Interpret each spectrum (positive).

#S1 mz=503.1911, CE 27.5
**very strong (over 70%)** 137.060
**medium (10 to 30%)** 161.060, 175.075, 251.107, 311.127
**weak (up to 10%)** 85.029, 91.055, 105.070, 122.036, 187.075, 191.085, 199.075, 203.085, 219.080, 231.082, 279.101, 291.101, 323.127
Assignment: Dehydrodiconiferyl alcohol 4-O-beta-D-glucopyranoside, C26H32O11, [M+H-H2O]+, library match (level 2). SMILES COc1cc(C2Oc3c(OC)cc(C=CCO)cc3C2CO)ccc1OC1OC(CO)C(O)C(O)C1O Regioisomers cannot be ruled out by MS2.
Annotated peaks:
323.127 C20H19O4+
311.127 C19H19O4+
291.101 C19H15O3+
279.101 C18H15O3+
251.107 C17H15O2+
231.082 C17H11O+
219.080 C16H11O+
203.085 C16H11+
199.075 C13H11O2+
191.085 C15H11+
187.075 C12H11O2+
175.075 C11H11O2+
161.060 C10H9O2+
137.060 C8H9O2+
105.070 C8H9+
85.029 C4H5O2+

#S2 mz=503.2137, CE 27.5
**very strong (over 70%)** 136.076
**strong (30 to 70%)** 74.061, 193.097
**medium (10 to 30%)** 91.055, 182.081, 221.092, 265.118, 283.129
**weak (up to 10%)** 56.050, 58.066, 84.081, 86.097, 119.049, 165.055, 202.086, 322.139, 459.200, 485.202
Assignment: C24H31N4O8+; most likely C24H30N4O8 as [M+H]+. No structure assigned. Likely class: Polypeptides.
Possible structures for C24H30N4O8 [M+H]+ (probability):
CC(O)C(NC(=O)C(Cc1ccc(O)cc1)NC(=O)CN)C(=O)NC(Cc1ccc(O)cc1)C(=O)O (in silico): 0.22
something else: 0.78
Annotated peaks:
322.139 C15H20N3O5+
283.129 C13H19N2O5+
265.118 C13H17N2O4+
221.092 C11H13N2O3+
202.086 C12H12NO2+
193.097 C10H13N2O2+
182.081 C9H12NO3+
165.055 C9H9O3+
136.076 C8H10NO+
119.049 C8H7O+
91.055 C7H7+
86.097 C5H12N+
84.081 C5H10N+
74.061 C3H8NO+
58.066 C3H8N+
56.050 C3H6N+

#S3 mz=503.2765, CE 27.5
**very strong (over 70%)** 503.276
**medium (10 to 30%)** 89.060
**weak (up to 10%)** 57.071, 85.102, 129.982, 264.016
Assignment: Not annotated.

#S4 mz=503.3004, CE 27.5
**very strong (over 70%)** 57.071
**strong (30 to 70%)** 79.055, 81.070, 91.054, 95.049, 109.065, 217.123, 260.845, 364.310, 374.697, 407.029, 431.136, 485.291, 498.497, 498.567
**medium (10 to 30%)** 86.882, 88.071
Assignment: The ion is C29H43O7+.
Annotated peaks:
485.291 C29H41O6+
217.123 C14H17O2+
109.065 C7H9O+
95.049 C6H7O+
91.054 C7H7+
81.070 C6H9+
79.055 C6H7+
57.071 C4H9+

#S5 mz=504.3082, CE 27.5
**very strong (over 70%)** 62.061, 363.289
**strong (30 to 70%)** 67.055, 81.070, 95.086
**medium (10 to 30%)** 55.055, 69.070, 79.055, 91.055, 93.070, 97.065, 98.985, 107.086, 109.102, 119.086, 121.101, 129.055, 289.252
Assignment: LPE 20:3, C25H46NO7P, [M+H]+; lysophosphatidylethanolamine by its class-specific fragments.
Annotated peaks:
363.289 C23H39O3+
129.055 C6H9O3+
121.101 C9H13+
119.086 C9H11+
109.102 C8H13+
107.086 C8H11+
98.985 H4O4P+
97.065 C6H9O+
95.086 C7H11+
93.070 C7H9+
91.055 C7H7+
81.070 C6H9+
79.055 C6H7+
69.070 C5H9+
67.055 C5H7+
62.061 C2H8NO+
55.055 C4H7+

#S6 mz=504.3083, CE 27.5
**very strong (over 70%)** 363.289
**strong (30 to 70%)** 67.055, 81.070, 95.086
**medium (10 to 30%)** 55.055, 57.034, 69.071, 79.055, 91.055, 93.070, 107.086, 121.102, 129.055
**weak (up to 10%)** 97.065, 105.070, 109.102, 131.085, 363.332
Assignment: lysophosphatidylethanolamine; LPE 20:3; C25H46NO7P; [M+H]+.
Annotated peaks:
363.289 C23H39O3+
131.085 C10H11+
129.055 C6H9O3+
121.102 C9H13+
109.102 C8H13+
107.086 C8H11+
105.070 C8H9+
97.065 C6H9O+
95.086 C7H11+
93.070 C7H9+
91.055 C7H7+
81.070 C6H9+
79.055 C6H7+
69.071 C5H9+
67.055 C5H7+
57.034 C3H5O+
55.055 C4H7+

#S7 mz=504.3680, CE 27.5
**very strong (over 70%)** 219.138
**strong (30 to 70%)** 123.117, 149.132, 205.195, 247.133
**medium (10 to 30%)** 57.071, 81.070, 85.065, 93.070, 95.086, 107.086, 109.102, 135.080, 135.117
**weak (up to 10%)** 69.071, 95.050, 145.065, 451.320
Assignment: C30H50NO5+; most likely C30H46O5 as [M+NH4]+. No structure assigned.
Annotated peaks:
451.320 C30H43O3+
247.133 C15H19O3+
219.138 C14H19O2+
205.195 C15H25+
149.132 C11H17+
145.065 C10H9O+
135.117 C10H15+
135.080 C9H11O+
123.117 C9H15+
109.102 C8H13+
107.086 C8H11+
95.086 C7H11+
95.050 C6H7O+
93.070 C7H9+
85.065 C5H9O+
81.070 C6H9+
69.071 C5H9+
57.071 C4H9+

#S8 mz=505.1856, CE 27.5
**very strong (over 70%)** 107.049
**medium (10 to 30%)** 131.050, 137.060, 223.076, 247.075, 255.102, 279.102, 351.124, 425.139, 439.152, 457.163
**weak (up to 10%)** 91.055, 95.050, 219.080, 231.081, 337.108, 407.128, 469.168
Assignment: The ion is C29H29O8+.
Annotated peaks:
425.139 C27H21O5+
407.128 C27H19O4+
351.124 C21H19O5+
337.108 C20H17O5+
279.102 C18H15O3+
255.102 C16H15O3+
247.075 C17H11O2+
231.081 C17H11O+
223.076 C15H11O2+
219.080 C16H11O+
137.060 C8H9O2+
131.050 C9H7O+
107.049 C7H7O+
95.050 C6H7O+
91.055 C7H7+

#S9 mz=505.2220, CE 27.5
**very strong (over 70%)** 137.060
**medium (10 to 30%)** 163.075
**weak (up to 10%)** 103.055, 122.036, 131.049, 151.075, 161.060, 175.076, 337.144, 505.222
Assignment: The ion is C30H33O7+.
Annotated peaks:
505.222 precursor
337.144 C21H21O4+
175.076 C11H11O2+
163.075 C10H11O2+
161.060 C10H9O2+
151.075 C9H11O2+
137.060 C8H9O2+
131.049 C9H7O+
103.055 C8H7+

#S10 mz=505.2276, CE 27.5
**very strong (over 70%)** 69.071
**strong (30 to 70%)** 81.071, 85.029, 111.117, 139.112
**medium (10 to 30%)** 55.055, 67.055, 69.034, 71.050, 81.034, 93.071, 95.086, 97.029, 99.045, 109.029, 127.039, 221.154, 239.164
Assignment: The ion is C23H37O12+.
Annotated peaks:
239.164 C14H23O3+
221.154 C14H21O2+
139.112 C9H15O+
127.039 C6H7O3+
111.117 C8H15+
109.029 C6H5O2+
99.045 C5H7O2+
97.029 C5H5O2+
95.086 C7H11+
93.071 C7H9+
85.029 C4H5O2+
81.071 C6H9+
81.034 C5H5O+
71.050 C4H7O+
69.071 C5H9+
69.034 C4H5O+
67.055 C5H7+
55.055 C4H7+

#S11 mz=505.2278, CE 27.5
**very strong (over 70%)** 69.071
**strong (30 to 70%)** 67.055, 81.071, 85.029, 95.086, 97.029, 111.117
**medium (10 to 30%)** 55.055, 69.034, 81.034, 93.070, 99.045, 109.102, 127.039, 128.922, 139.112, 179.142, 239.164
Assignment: The ion is C23H37O12+.
Annotated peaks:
239.164 C14H23O3+
139.112 C9H15O+
127.039 C6H7O3+
111.117 C8H15+
109.102 C8H13+
99.045 C5H7O2+
97.029 C5H5O2+
95.086 C7H11+
93.070 C7H9+
85.029 C4H5O2+
81.071 C6H9+
81.034 C5H5O+
69.071 C5H9+
69.034 C4H5O+
67.055 C5H7+
55.055 C4H7+

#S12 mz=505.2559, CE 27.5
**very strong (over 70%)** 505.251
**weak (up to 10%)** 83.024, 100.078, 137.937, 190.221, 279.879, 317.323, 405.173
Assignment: Unassigned.

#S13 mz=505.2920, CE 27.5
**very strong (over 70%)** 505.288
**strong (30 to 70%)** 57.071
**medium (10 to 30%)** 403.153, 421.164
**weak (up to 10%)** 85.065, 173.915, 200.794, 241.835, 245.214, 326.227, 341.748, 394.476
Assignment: Unknown.

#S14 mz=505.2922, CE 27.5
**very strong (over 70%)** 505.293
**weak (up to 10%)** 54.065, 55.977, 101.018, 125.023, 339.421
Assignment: No confident match or formula.

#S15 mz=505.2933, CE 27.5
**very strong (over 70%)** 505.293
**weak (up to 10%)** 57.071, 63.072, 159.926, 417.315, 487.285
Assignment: No annotation.

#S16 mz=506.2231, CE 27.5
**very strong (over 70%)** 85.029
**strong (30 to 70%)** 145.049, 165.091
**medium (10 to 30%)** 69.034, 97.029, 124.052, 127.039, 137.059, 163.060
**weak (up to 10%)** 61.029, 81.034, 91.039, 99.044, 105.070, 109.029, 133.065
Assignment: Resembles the [M+NH4]+ spectrum of a known compound (C=CCc1ccc(OC2OC(COC3OC(CO)C(O)C(O)C3O)C(O)C(O)C2O)c(O)c1, m/z 492.2076); the precursor differs by +CH2. 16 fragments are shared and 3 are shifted. That gives C22H32O12 ([M+NH4]+). Most simply one more CH2 (methylated form or homolog), position undetermined. The formula is firmer than the structure.
Annotated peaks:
165.091 C10H13O2+
163.060 C6H11O5+
145.049 C6H9O4+
137.059 C8H9O2+
133.065 C9H9O+
127.039 C6H7O3+
124.052 C7H8O2+•
109.029 C6H5O2+
105.070 C8H9+
99.044 C5H7O2+
97.029 C5H5O2+
91.039 C3H7O3+
85.029 C4H5O2+
81.034 C5H5O+
69.034 C4H5O+
61.029 C2H5O2+

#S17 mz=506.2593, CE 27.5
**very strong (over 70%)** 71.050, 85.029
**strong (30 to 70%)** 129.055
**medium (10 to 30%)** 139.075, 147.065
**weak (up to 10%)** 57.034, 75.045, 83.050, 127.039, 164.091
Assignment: C23H40NO11+; most likely C23H36O11 as [M+NH4]+. No structure assigned.
Annotated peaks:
164.091 C6H14NO4+
147.065 C6H11O4+
139.075 C8H11O2+
129.055 C6H9O3+
127.039 C6H7O3+
85.029 C4H5O2+
83.050 C5H7O+
75.045 C3H7O2+
71.050 C4H7O+
57.034 C3H5O+

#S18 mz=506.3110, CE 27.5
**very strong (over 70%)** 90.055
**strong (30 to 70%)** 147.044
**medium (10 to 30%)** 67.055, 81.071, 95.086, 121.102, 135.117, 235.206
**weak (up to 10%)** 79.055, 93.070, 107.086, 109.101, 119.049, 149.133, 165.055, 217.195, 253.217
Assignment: The ion is C28H44NO7+.
Annotated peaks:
253.217 C16H29O2+
235.206 C16H27O+
217.195 C16H25+
165.055 C9H9O3+
149.133 C11H17+
147.044 C9H7O2+
135.117 C10H15+
121.102 C9H13+
119.049 C8H7O+
109.101 C8H13+
107.086 C8H11+
95.086 C7H11+
93.070 C7H9+
90.055 C3H8NO2+
81.071 C6H9+
79.055 C6H7+
67.055 C5H7+

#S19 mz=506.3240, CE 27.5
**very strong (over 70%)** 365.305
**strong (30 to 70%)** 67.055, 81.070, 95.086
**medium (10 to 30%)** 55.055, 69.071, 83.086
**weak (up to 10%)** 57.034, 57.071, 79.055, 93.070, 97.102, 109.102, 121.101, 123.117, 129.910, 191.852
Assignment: lysophosphatidylethanolamine; LPE 20:2; C25H48NO7P; [M+H]+.
Annotated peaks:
365.305 C23H41O3+
123.117 C9H15+
121.101 C9H13+
109.102 C8H13+
97.102 C7H13+
95.086 C7H11+
93.070 C7H9+
83.086 C6H11+
81.070 C6H9+
79.055 C6H7+
69.071 C5H9+
67.055 C5H7+
57.071 C4H9+
57.034 C3H5O+
55.055 C4H7+

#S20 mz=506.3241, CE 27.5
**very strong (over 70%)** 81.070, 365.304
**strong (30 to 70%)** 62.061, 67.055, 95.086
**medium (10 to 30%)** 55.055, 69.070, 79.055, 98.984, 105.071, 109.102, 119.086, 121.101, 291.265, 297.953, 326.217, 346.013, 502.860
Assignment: Level 3: LPE 20:2 | C25H48NO7P | [M+H]+. Double-bond position and branching are not determined.
Annotated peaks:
365.304 C23H41O3+
121.101 C9H13+
119.086 C9H11+
109.102 C8H13+
105.071 C8H9+
98.984 H4O4P+
95.086 C7H11+
81.070 C6H9+
79.055 C6H7+
69.070 C5H9+
67.055 C5H7+
62.061 C2H8NO+
55.055 C4H7+

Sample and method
Species named by the depositors: Ginkgo biloba
MS platform: Q Exactive
Data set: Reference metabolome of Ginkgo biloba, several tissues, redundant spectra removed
